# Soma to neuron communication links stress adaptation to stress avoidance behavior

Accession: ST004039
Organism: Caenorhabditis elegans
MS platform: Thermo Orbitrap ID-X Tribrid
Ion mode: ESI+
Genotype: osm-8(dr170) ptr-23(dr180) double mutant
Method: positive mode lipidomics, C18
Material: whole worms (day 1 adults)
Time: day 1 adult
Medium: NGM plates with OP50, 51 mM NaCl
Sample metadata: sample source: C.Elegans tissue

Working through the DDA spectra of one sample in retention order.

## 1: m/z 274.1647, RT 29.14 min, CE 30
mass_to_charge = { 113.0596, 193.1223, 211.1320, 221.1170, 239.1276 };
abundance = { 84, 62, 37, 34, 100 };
annotation = ["C6H9O2+", "C12H17O2+", "C12H19O3+", "C13H17O3+", "C13H19O4+"]
Interpretation: Best ion formula, uncertain: C13H24NO5+.

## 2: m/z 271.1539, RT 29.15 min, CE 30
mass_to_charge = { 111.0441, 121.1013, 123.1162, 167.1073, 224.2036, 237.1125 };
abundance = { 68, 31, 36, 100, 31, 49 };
annotation = ["C6H7O2+", "C9H13+", "C9H15+", "C10H15O2+", "", "C13H17O4+"]
Interpretation: Composition C14H23O5+; not identified further. Another ion of the same compound would help confirm this.

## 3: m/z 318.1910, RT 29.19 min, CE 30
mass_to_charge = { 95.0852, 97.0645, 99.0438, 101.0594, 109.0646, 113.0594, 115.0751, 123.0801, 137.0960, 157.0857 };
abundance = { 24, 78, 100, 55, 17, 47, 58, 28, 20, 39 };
annotation = ["C7H11+", "C6H9O+", "C5H7O2+", "C5H9O2+", "C7H9O+", "C6H9O2+", "C6H11O2+", "C8H11O+", "C9H13O+", "C8H13O3+"]
Interpretation: Likely formula C15H24O6 ([M+NH4]+, ion C15H28NO6+).

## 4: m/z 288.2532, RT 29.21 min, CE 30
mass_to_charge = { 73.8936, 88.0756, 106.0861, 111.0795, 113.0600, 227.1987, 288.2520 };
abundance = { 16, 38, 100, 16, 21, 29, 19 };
annotation = ["", "C4H10NO+", "C4H12NO2+", "C7H11O+", "C6H9O2+", "", "C16H34NO3+ (precursor)"]
Interpretation: Lauryl diethanolamide, CCCCCCCCCCCC(=O)N(CCO)CCO or a close isomer (C16H33NO3, [M+H]+). Likely class: Fatty Acyls.
Chance of each structure for C16H33NO3 [M+H]+: Lauryl diethanolamide, CCCCCCCCCCCC(=O)N(CCO)CCO 15%; none of these 85%

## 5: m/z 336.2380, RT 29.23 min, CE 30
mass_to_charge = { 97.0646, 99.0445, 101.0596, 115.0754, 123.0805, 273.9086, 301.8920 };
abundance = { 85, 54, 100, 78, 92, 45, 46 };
annotation = ["C6H9O+", "C5H7O2+", "C5H9O2+", "C6H11O2+", "C8H11O+", "", ""]
Interpretation: Composition C16H34NO6+; not identified further.

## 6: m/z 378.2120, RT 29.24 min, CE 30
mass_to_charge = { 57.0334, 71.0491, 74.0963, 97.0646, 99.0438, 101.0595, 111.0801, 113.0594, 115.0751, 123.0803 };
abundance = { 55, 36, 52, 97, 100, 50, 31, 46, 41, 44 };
annotation = ["C3H5O+", "C4H7O+", "", "C6H9O+", "C5H7O2+", "C5H9O2+", "C7H11O+", "C6H9O2+", "C6H11O2+", "C8H11O+"]
Interpretation: Composition C17H32NO8+; not identified further.

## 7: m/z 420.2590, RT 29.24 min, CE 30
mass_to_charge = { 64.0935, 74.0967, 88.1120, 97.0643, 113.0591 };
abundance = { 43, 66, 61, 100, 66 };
annotation = ["", "", "", "C6H9O+", "C6H9O2+"]
Interpretation: Composition C20H38NO8+; not identified further.

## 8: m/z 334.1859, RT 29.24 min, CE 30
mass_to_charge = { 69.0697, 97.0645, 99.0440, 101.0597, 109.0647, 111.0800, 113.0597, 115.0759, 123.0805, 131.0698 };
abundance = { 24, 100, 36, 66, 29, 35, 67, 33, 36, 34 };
annotation = ["C5H9+", "C6H9O+", "C5H7O2+", "C5H9O2+", "C7H9O+", "C7H11O+", "C6H9O2+", "C6H11O2+", "C8H11O+", "C6H11O3+"]
Interpretation: Composition C15H28NO7+; not identified further.

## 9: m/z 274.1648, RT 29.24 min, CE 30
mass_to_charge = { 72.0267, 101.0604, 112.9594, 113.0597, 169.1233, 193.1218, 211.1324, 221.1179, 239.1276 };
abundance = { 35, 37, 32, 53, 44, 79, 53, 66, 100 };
annotation = ["", "C5H9O2+", "", "C6H9O2+", "", "C12H17O2+", "C12H19O3+", "", "C13H19O4+"]
Interpretation: Likely formula C13H20O5 ([M+NH4]+, ion C13H24NO5+).

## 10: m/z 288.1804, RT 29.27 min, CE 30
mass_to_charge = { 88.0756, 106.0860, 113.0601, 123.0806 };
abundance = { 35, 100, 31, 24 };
annotation = ["C4H10NO+", "C4H12NO2+", "C6H9O2+", "C8H11O+"]
Interpretation: Composition C14H26NO5+; not identified further.

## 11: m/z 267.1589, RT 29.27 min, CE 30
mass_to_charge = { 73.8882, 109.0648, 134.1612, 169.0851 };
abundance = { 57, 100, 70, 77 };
annotation = ["", "C7H9O+", "", "C9H13O3+"]
Interpretation: Composition C15H23O4+; not identified further.

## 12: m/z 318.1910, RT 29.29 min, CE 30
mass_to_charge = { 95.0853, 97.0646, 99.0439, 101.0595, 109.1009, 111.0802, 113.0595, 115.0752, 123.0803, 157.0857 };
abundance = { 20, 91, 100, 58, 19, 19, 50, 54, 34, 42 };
annotation = ["C7H11+", "C6H9O+", "C5H7O2+", "C5H9O2+", "C8H13+", "C7H11O+", "C6H9O2+", "C6H11O2+", "C8H11O+", "C8H13O3+"]
Interpretation: Composition C15H28NO6+; not identified further.

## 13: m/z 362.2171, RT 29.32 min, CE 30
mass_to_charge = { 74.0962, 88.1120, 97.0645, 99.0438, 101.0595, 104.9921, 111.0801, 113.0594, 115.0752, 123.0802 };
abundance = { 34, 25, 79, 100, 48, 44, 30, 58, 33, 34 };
annotation = ["", "", "C6H9O+", "C5H7O2+", "C5H9O2+", "", "C7H11O+", "C6H9O2+", "C6H11O2+", "C8H11O+"]
Interpretation: Composition C17H32NO7+; not identified further.

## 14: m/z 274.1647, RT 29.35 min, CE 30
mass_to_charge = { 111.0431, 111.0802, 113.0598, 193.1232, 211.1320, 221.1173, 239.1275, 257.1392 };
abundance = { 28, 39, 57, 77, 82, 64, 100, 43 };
annotation = ["C6H7O2+", "C7H11O+", "C6H9O2+", "", "C12H19O3+", "C13H17O3+", "C13H19O4+", ""]
Interpretation: Likely formula C13H20O5 ([M+NH4]+, ion C13H24NO5+).
Chance of each structure for C13H20O5 [M+NH4]+: CC1CC(C)(C2OC(=O)C(C)C(O)C2C)OC1=O 20%; CC(=O)C1(C)CC2(O)CC(C)(C(C)=O)OC2(C)O1 8%; none of these 72%

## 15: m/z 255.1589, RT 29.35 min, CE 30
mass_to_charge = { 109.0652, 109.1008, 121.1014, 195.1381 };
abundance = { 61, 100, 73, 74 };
annotation = ["C7H9O+", "C8H13+", "C9H13+", "C12H19O2+"]
Interpretation: Composition C14H23O4+; not identified further.
Chance of each structure for C14H22O4 [M+H]+: CC(=O)OCC1C(C)C=CC(C)C1COC(C)=O 9%; COC(=O)CC1(C)OCC2(CC=C(C)CC2)CO1 3%; none of these 88%

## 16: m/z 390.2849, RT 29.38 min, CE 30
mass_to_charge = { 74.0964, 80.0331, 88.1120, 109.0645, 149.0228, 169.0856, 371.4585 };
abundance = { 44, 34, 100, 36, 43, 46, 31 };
annotation = ["C4H12N+", "", "C5H14N+", "C7H9O+", "C8H5O3+", "C9H13O3+", ""]
Interpretation: Composition C20H40NO6+; not identified further. Another ion of the same compound would help confirm this.

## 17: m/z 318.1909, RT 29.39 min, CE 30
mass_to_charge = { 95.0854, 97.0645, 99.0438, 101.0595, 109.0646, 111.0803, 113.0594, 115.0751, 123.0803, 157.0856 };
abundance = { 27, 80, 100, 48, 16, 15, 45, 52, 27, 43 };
annotation = ["C7H11+", "C6H9O+", "C5H7O2+", "C5H9O2+", "C7H9O+", "C7H11O+", "C6H9O2+", "C6H11O2+", "C8H11O+", "C8H13O3+"]
Interpretation: Likely formula C15H24O6 ([M+NH4]+, ion C15H28NO6+).

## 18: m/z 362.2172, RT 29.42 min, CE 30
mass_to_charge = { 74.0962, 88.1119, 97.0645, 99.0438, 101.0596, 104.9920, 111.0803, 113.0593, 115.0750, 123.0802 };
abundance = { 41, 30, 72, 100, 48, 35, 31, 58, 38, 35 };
annotation = ["", "", "C6H9O+", "C5H7O2+", "C5H9O2+", "", "C7H11O+", "C6H9O2+", "C6H11O2+", "C8H11O+"]
Interpretation: Composition C17H32NO7+; not identified further.

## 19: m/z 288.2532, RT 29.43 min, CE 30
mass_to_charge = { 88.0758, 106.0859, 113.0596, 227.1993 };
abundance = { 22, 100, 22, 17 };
annotation = ["C4H10NO+", "C4H12NO2+", "C6H9O2+", "C14H27O2+"]
Interpretation: Lauryl diethanolamide, CCCCCCCCCCCC(=O)N(CCO)CCO or a close isomer (C16H33NO3, [M+H]+). Likely class: Fatty Acyls.
Chance of each structure for C16H33NO3 [M+H]+: Lauryl diethanolamide, CCCCCCCCCCCC(=O)N(CCO)CCO 16%; none of these 84%

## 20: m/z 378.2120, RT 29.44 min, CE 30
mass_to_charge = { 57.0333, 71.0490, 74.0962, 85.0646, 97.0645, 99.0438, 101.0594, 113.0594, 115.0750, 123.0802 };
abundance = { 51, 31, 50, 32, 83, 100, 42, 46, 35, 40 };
annotation = ["C3H5O+", "C4H7O+", "", "C5H9O+", "C6H9O+", "C5H7O2+", "C5H9O2+", "C6H9O2+", "C6H11O2+", "C8H11O+"]
Interpretation: Composition C17H32NO8+; not identified further.

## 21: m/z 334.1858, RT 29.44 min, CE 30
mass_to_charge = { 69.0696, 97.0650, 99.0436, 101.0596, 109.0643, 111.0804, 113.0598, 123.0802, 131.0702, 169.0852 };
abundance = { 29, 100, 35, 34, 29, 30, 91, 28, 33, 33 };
annotation = ["C5H9+", "C6H9O+", "C5H7O2+", "C5H9O2+", "C7H9O+", "C7H11O+", "C6H9O2+", "C8H11O+", "C6H11O3+", "C9H13O3+"]
Interpretation: Composition C15H28NO7+; not identified further.

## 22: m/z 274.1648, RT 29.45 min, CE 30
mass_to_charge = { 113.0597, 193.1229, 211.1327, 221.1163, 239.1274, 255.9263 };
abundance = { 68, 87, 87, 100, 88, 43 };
annotation = ["C6H9O2+", "C12H17O2+", "C12H19O3+", "C13H17O3+", "C13H19O4+", ""]
Interpretation: Likely formula C13H20O5 ([M+NH4]+, ion C13H24NO5+).

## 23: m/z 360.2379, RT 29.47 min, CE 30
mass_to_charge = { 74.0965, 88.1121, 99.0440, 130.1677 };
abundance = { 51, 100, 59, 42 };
annotation = ["C4H12N+", "C5H14N+", "C5H7O2+", ""]
Interpretation: Composition C18H34NO6+; not identified further.

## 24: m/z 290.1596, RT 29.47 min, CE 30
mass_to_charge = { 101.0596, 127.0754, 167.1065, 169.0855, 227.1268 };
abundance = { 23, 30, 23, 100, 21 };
annotation = ["C5H9O2+", "C7H11O2+", "C10H15O2+", "C9H13O3+", "C12H19O4+"]
Interpretation: Likely formula C13H20O6 ([M+NH4]+, ion C13H24NO6+).

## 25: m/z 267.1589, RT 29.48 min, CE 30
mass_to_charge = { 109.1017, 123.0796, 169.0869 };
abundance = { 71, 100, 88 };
annotation = ["C8H13+", "C8H11O+", ""]
Interpretation: Composition C15H23O4+; not identified further.

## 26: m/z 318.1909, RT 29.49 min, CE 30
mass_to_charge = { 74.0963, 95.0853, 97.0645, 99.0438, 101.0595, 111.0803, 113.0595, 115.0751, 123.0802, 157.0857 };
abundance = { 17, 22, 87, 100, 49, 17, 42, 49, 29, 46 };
annotation = ["", "C7H11+", "C6H9O+", "C5H7O2+", "C5H9O2+", "C7H11O+", "C6H9O2+", "C6H11O2+", "C8H11O+", "C8H13O3+"]
Interpretation: Composition C15H28NO6+; not identified further.

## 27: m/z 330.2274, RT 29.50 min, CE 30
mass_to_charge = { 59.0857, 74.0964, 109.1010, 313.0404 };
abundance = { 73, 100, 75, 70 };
annotation = ["C4H11+", "C4H12N+", "C8H13+", ""]
Interpretation: Composition C17H32NO5+; not identified further.

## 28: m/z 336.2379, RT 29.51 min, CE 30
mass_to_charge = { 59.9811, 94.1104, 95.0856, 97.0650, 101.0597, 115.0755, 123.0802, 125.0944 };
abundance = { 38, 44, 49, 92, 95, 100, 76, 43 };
annotation = ["", "", "C7H11+", "C6H9O+", "C5H9O2+", "C6H11O2+", "C8H11O+", ""]
Interpretation: Composition C16H34NO6+; not identified further.

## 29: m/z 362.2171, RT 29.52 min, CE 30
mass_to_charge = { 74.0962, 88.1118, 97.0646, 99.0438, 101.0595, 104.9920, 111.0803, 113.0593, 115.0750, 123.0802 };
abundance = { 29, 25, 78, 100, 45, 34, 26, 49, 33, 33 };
annotation = ["", "", "C6H9O+", "C5H7O2+", "C5H9O2+", "", "C7H11O+", "C6H9O2+", "C6H11O2+", "C8H11O+"]
Interpretation: Composition C17H32NO7+; not identified further.

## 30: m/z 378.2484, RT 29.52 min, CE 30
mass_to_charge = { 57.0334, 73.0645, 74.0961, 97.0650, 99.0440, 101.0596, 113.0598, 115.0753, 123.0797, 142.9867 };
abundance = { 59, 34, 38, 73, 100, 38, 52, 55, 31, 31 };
annotation = ["C3H5O+", "C4H9O+", "", "C6H9O+", "C5H7O2+", "C5H9O2+", "C6H9O2+", "C6H11O2+", "C8H11O+", ""]
Interpretation: Composition C18H36NO7+; not identified further.

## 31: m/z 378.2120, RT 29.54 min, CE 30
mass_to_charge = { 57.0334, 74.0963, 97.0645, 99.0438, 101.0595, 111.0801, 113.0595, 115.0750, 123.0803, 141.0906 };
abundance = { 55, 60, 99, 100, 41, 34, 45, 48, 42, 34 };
annotation = ["C3H5O+", "", "C6H9O+", "C5H7O2+", "C5H9O2+", "C7H11O+", "C6H9O2+", "C6H11O2+", "C8H11O+", "C8H13O2+"]
Interpretation: Composition C17H32NO8+; not identified further.

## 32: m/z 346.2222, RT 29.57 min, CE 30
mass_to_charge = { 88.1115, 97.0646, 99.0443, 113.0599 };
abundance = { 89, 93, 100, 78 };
annotation = ["C5H14N+", "C6H9O+", "C5H7O2+", "C6H9O2+"]
Interpretation: Composition C17H32NO6+; not identified further.

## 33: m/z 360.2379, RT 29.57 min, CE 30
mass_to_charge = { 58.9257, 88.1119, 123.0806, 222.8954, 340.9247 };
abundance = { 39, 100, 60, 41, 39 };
annotation = ["", "C5H14N+", "C8H11O+", "", ""]
Interpretation: Composition C18H34NO6+; not identified further.

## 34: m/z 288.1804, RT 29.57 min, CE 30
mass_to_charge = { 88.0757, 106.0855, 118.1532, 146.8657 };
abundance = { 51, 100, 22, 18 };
annotation = ["C4H10NO+", "C4H12NO2+", "", ""]
Interpretation: Composition C14H26NO5+; not identified further.

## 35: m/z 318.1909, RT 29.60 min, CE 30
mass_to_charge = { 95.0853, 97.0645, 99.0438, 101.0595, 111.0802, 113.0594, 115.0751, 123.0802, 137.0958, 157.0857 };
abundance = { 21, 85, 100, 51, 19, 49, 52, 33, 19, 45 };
annotation = ["C7H11+", "C6H9O+", "C5H7O2+", "C5H9O2+", "C7H11O+", "C6H9O2+", "C6H11O2+", "C8H11O+", "C9H13O+", "C8H13O3+"]
Interpretation: Composition C15H28NO6+; not identified further.

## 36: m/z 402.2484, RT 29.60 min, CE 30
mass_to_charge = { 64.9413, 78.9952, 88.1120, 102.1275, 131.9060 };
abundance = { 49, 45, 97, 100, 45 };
annotation = ["", "", "C5H14N+", "C6H16N+", ""]
Interpretation: Composition C20H36NO7+; not identified further. Another ion of the same compound would help confirm this.

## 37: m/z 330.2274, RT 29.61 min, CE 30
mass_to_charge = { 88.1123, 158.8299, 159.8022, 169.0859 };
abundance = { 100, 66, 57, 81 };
annotation = ["C5H14N+", "", "", "C9H13O3+"]
Interpretation: Composition C17H32NO5+; not identified further.

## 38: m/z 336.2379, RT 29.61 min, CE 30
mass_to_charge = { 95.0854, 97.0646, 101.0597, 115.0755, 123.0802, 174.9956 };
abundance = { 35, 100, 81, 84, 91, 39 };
annotation = ["C7H11+", "C6H9O+", "C5H9O2+", "C6H11O2+", "C8H11O+", ""]
Interpretation: Composition C16H34NO6+; not identified further.
